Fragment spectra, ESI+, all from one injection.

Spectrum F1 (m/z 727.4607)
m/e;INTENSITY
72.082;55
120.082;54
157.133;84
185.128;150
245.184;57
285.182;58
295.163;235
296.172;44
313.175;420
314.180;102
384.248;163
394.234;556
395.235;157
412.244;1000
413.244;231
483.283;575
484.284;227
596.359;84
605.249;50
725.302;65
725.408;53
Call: Unknown. RT 366 s.

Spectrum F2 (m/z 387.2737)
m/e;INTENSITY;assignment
178.120;194;C9H17NNaO+
179.125;23;
196.131;20;
205.131;1000;C10H18N2NaO+
206.134;101;
223.143;21;
Call: The ion is C20H36N4NaO2+. Confidence 0.98. RT 245 s.

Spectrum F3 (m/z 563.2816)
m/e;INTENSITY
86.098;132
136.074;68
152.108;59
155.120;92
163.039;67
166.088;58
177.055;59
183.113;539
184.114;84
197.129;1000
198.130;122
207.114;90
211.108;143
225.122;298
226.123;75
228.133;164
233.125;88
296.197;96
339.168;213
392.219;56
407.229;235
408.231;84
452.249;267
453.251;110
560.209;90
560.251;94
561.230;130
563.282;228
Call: Unassigned. RT 266 s.

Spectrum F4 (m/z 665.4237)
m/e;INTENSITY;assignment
86.097;486;C5H12N+
87.100;32;
116.071;138;C5H10NO2+
166.125;21;
185.165;94;C10H21N2O+
197.129;36;
199.181;97;C11H23N2O+
213.158;54;
215.138;167;C10H19N2O3+
225.123;54;C11H17N2O3+
227.175;32;
229.154;37;
310.213;266;C16H28N3O3+
311.215;63;
338.208;821;C17H28N3O4+
339.211;164;
340.215;29;
423.297;468;
424.300;163;
425.308;27;
451.292;1000;C23H39N4O5+
452.295;260;
453.296;30;
522.361;51;
550.360;213;C28H48N5O6+
551.364;78;
Call: Likely formula C33H56N6O8 ([M+H]+, ion C33H57N6O8+). Confidence 0.97. RT 293 s.

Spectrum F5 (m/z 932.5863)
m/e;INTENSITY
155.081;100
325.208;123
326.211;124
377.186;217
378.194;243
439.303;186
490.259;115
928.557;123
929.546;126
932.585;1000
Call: No confident match or formula. RT 396 s.

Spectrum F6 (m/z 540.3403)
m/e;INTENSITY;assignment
86.097;1000;C5H12N+
87.100;71;
132.101;44;
155.081;106;C7H11N2O2+
183.077;112;C8H11N2O3+
191.070;20;
199.181;194;C11H23N2O+
200.183;29;
227.176;79;C12H23N2O2+
245.186;265;C12H25N2O3+
246.188;41;
268.166;180;C13H22N3O3+
269.167;46;
296.161;314;C14H22N3O4+
297.165;55;
381.249;182;C19H33N4O4+
382.253;40;
409.245;131;C20H33N4O5+
410.248;40;
Call: Likely formula C26H45N5O7 ([M+H]+, ion C26H46N5O7+). Class: Polypeptides. Confidence 0.90. RT 282 s.

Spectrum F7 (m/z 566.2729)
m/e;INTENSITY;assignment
110.071;433;C5H8N3+
111.075;24;
130.064;22;
132.081;53;C9H10N+
155.093;58;C6H11N4O+
156.077;1000;C6H10N3O2+
157.079;71;
159.092;655;C10H11N2+
160.094;86;
170.061;31;
187.087;36;
197.128;56;C10H17N2O2+
296.150;24;
324.144;58;
325.130;127;C17H17N4O3+
326.134;28;
342.156;175;C17H20N5O3+
343.162;26;
520.266;56;C27H34N7O4+
548.263;30;
564.258;30;
566.274;466;precursor
Call: Likely formula C28H35N7O6 ([M+H]+, ion C28H36N7O6+). Class: Polypeptides. Confidence 0.99. RT 231 s.
Possible structures for C28H35N7O6 [M+H]+ (probability): CCC(C)C(NC(=O)C1CCC(=O)N1)C(=O)NC(Cc1c[nH]c2ccccc12)C(=O)NC(Cc1cnc[nH]1)C(=O)O (in silico) (16%) | CC(C)CC(NC(=O)C1CCC(=O)N1)C(=O)NC(Cc1c[nH]c2ccccc12)C(=O)NC(Cc1cnc[nH]1)C(=O)O (in silico) (6%) | none of these (78%)

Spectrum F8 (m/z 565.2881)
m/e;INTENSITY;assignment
110.071;1000;C5H8N3+
111.075;74;
130.066;61;
132.080;69;C9H10N+
138.067;27;
155.093;520;C6H11N4O+
156.097;46;
159.092;852;C10H11N2+
160.095;128;
166.060;26;
187.086;83;C11H11N2O+
197.127;82;
222.104;29;
224.118;42;C14H14N3+
279.124;69;C16H15N4O+
296.151;99;C16H18N5O+
307.119;41;C17H15N4O2+
324.146;87;C17H18N5O2+
341.173;93;
342.170;28;
391.211;31;
520.267;242;C27H34N7O4+
521.268;70;
548.262;97;C28H34N7O5+
549.264;43;
563.205;28;
563.248;36;
565.288;539;precursor
Call: Likely formula C28H36N8O5 ([M+H]+, ion C28H37N8O5+). Class: Polypeptides. Confidence 1.00. RT 228 s.
Possible structures for C28H36N8O5 [M+H]+ (probability): CC(C)CC(NC(=O)C1CCC(=O)N1)C(=O)NC(Cc1c[nH]c2ccccc12)C(=O)NC(Cc1cnc[nH]1)C(N)=O (in silico) (12%) | CCC(C)C(NC(=O)C1CCC(=O)N1)C(=O)NC(Cc1c[nH]c2ccccc12)C(=O)NC(Cc1cnc[nH]1)C(N)=O (in silico) (6%) | none of these (82%)

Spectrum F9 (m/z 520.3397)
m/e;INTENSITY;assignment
86.098;66;
104.108;170;C5H14NO+
124.997;67;
184.074;1000;C5H15NO4P+
185.076;77;
337.275;77;
502.329;47;C26H49NO6P+
520.339;345;precursor
Call: Lipid: LPC 18:2 (C26H50NO7P, [M+H]+). RT 408 s.

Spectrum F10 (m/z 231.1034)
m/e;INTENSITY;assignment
91.055;193;C7H7+
118.066;191;
128.064;126;
129.071;158;C10H9+
142.078;142;C11H10+•
155.057;90;
157.065;204;C11H9O+
161.060;131;C10H9O2+
167.085;324;C13H11+
169.065;81;C12H9O+
170.071;87;
173.059;270;C11H9O2+
174.065;142;
175.077;264;
185.096;149;C13H13O+
186.088;89;
187.075;99;C12H11O2+
188.083;318;C12H12O2+•
189.088;98;
190.060;84;
195.081;153;C14H11O+
198.067;89;C13H10O2+•
201.058;157;
203.072;84;
213.095;100;
215.068;138;
216.078;343;C13H12O3+•
231.102;1000;
Call: The ion is C14H15O3+. Confidence 0.91. RT 250 s.

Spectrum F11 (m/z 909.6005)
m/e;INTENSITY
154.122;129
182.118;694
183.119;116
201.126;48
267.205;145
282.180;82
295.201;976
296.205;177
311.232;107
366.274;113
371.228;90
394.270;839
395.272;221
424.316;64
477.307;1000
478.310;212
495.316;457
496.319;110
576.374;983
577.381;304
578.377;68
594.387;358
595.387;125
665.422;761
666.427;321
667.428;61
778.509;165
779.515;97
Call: Not annotated. RT 388 s.

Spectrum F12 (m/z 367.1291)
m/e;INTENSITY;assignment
89.039;27;C7H5+
117.034;54;C8H5O+
132.079;23;
135.044;214;C8H7O2+
136.048;24;
145.029;130;C9H5O2+
146.061;79;C9H8NO+
159.092;22;C10H11N2+
163.039;1000;C9H7O3+
164.044;95;
188.071;127;C11H10NO2+
Call: C20H18N2O5, [M+H]+: N-Caffeoyltryptophan or an isomer (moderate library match). O=C(C=Cc1ccc(O)c(O)c1)NC(Cc1c[nH]c2ccccc12)C(=O)O. RT 269 s.

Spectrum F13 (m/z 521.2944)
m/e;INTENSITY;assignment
86.097;25;
208.096;21;
225.122;33;
249.121;21;
277.119;24;
295.127;416;C12H20N2NaO5+
296.131;58;
338.207;41;C17H28N3O4+
362.204;77;C17H29N3NaO4+
363.212;20;
390.200;41;C18H29N3NaO5+
407.224;24;
408.211;972;C18H31N3NaO6+
409.214;218;
410.217;33;
521.294;1000;precursor
Call: Likely formula C24H42N4O7 ([M+Na]+, ion C24H42N4NaO7+). Class: Carboxylic acids and derivatives. Confidence 0.94. RT 333 s.

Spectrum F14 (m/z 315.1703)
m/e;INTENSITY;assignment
97.077;21;
103.055;27;
105.071;33;
107.047;23;
131.049;24;
137.071;44;C7H9N2O+
138.078;235;C7H10N2O+•
139.084;28;
151.085;40;
152.094;66;
166.109;45;
167.118;1000;C9H15N2O+
168.122;94;
271.180;107;C17H23N2O+
315.171;166;precursor
Call: Ion formula probably C18H23N2O3+. Confidence 0.59. RT 336 s.

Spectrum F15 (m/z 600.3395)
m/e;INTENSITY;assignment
86.097;252;C5H12N+
116.071;159;C5H10NO2+
120.081;1000;C8H10N+
121.083;65;
136.071;46;C3H10N3O3+
137.060;61;C8H9O2+
147.044;98;C9H7O2+
195.087;43;
197.129;115;C10H17N2O2+
225.122;53;
229.155;115;C11H21N2O3+
233.126;42;
233.166;72;
281.154;79;C19H21O2+
344.198;92;
372.192;302;C20H26N3O4+
373.187;95;C19H25N4O4+
375.170;56;
400.188;48;
418.203;194;
419.202;61;
436.216;115;C29H28N2O2+•
457.283;48;
597.205;52;
597.244;59;
598.229;117;
598.281;100;
600.338;60;precursor
Call: Likely formula C31H45N5O7 ([M+H]+, ion C31H46N5O7+). Class: Polypeptides. Confidence 0.94. RT 298 s.
Possible structures for C31H45N5O7 [M+H]+ (probability): CCC(C)C(NC(=O)C(Cc1ccccc1)NC(=O)C(CC(C)C)NC(=O)C1CCC(=O)N1)C(=O)N1CCCC1C(=O)O (in silico) (9%) | CCC(C)C(NC(=O)C1CCC(=O)N1)C(=O)NC(Cc1ccccc1)C(=O)NC(C(=O)N1CCCC1C(=O)O)C(C)CC (in silico) (7%) | none of these (84%)

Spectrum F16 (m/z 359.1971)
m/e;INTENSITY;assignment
82.066;64;C5H8N+
96.082;34;
121.101;48;C9H13+
138.128;1000;C9H16N+
139.133;69;
166.125;31;
172.111;202;C12H14N+
184.134;21;
285.194;205;
331.202;717;C19H27N2O3+
332.201;57;
Call: Likely formula C20H26N2O4 ([M+H]+, ion C20H27N2O4+). Confidence 0.90. RT 356 s.

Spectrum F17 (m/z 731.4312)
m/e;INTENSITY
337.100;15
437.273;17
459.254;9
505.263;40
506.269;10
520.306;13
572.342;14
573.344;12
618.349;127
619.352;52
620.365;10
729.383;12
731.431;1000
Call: No annotation. RT 389 s.

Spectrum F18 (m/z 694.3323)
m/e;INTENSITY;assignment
86.097;108;C5H12N+
110.071;339;C5H8N3+
132.080;48;C9H10N+
155.092;98;
156.077;961;C6H10N3O2+
157.078;76;
159.092;606;C10H11N2+
160.096;96;
163.040;219;C9H7O3+
212.102;53;C9H14N3O3+
240.098;223;C10H14N3O4+
324.144;60;C16H22NO6+
325.131;167;C19H19NO4+•
325.187;114;
326.133;46;
342.156;342;
343.157;84;
353.184;180;C17H21N8O+
431.208;55;C25H27N4O3+
455.238;49;C22H35N2O8+
511.270;49;
539.261;98;C27H35N6O6+
676.315;41;
691.277;48;
691.340;97;
692.230;55;
692.338;74;
694.330;1000;precursor
Call: Likely formula C33H43N9O8 ([M+H]+, ion C33H44N9O8+). Class: Polypeptides. Confidence 0.97. RT 223 s.
Possible structures for C33H43N9O8 [M+H]+ (probability): CCC(C)C(NC(=O)C(CCC(N)=O)NC(=O)C1CCC(=O)N1)C(=O)NC(Cc1c[nH]c2ccccc12)C(=O)NC(Cc1cnc[nH]1)C(=O)O (in silico) (11%) | CC(C)CC(NC(=O)C(CCC(N)=O)NC(=O)C1CCC(=O)N1)C(=O)NC(Cc1c[nH]c2ccccc12)C(=O)NC(Cc1cnc[nH]1)C(=O)O (in silico) (4%) | none of these (85%)

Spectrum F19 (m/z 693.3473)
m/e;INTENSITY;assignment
86.096;104;C5H12N+
110.072;629;C5H8N3+
155.093;752;C6H11N4O+
156.093;81;
159.091;892;C10H11N2+
160.094;81;
163.038;206;C9H7O3+
164.042;51;
240.098;259;
296.151;139;C16H18N5O+
307.118;56;
324.144;182;
325.154;65;C19H21N2O3+
325.187;141;C15H25N4O4+
341.171;143;
342.171;54;
353.183;226;
511.265;93;C26H35N6O5+
539.261;141;C27H35N6O6+
540.265;59;
648.327;166;C32H42N9O6+
649.337;109;
676.318;189;C33H42N9O7+
677.321;76;
690.257;72;
691.253;84;
691.305;61;
693.347;1000;precursor
Call: Likely formula C33H44N10O7 ([M+H]+, ion C33H45N10O7+). Confidence 0.96. RT 221 s.

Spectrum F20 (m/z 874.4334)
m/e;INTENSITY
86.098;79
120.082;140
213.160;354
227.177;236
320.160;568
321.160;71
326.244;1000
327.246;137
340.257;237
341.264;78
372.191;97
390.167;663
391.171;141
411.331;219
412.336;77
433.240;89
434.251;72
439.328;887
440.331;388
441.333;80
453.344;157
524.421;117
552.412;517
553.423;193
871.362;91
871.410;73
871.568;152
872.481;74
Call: No confident match or formula. RT 310 s.

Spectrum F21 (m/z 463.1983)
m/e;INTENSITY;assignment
84.046;21;
103.054;23;
118.067;35;
120.081;333;C8H10N+
121.084;47;
130.065;22;
132.081;54;C9H10N+
144.082;66;
146.060;285;C9H8NO+
147.064;44;
159.092;289;C10H11N2+
170.059;46;C11H8NO+
186.090;39;
187.091;24;
188.071;1000;C11H10NO2+
189.073;125;
205.097;90;C11H13N2O2+
206.102;27;
231.112;192;C13H15N2O2+
232.118;30;
460.176;23;
461.157;25;
Call: The ion is C25H27N4O5+. Class: Carboxylic acids and derivatives. Confidence 0.96. RT 273 s.

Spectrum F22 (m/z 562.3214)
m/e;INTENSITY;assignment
86.096;23;
120.081;33;C8H10N+
163.040;17;
166.085;16;
197.126;20;
204.076;22;
205.062;17;
207.113;31;C11H15N2O2+
226.118;18;
267.136;21;
290.148;36;C13H21N3NaO3+
317.155;34;
318.143;67;
336.153;221;C14H23N3NaO5+
337.158;35;
403.231;75;C19H32N4NaO4+
404.238;25;
431.228;23;
448.251;21;
449.238;658;C20H34N4NaO6+
450.240;166;
451.244;28;
516.315;28;C25H43N5NaO5+
559.210;26;
560.193;27;
560.246;37;
560.344;18;
562.322;1000;precursor
Call: Likely formula C26H45N5O7 ([M+Na]+, ion C26H45N5NaO7+). Confidence 0.91. RT 282 s.

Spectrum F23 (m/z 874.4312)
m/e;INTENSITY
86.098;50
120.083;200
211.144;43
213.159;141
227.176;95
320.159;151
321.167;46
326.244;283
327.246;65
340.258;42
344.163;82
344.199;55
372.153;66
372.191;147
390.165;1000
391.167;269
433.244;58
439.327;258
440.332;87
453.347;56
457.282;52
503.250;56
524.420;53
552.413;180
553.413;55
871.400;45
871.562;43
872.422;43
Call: Unassigned. RT 309 s.

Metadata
Source given for the study: food metagenome
Acquired on: maXis
Method: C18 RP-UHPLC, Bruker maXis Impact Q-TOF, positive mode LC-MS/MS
Material: food and beverage
Extract: ethanol
Project: Global Foodomics dataset 3500
Accession: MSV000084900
